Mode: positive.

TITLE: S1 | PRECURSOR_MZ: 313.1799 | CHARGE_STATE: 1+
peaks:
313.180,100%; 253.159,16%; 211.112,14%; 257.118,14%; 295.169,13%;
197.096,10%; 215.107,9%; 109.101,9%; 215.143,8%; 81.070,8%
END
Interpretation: The ion is C20H25O3+. RT = 527 s.
Fragment ions: 81.070 C6H9+; 109.101 C8H13+; 197.096 C14H13O+; 211.112 C15H15O+; 215.107 C14H15O2+; 215.143 C15H19O+; 253.159 C18H21O+; 257.118 C16H17O3+; 295.169 C20H23O2+; 313.180 C20H25O3+ (precursor)

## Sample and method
Source given for the study: Ocean Environmental Samples
Acquired on: Q Exactive
Sample metadata: method: Q Exactive LC-MS
Title: 220420 PlumesBlooms EnvMetabOrbi
Repository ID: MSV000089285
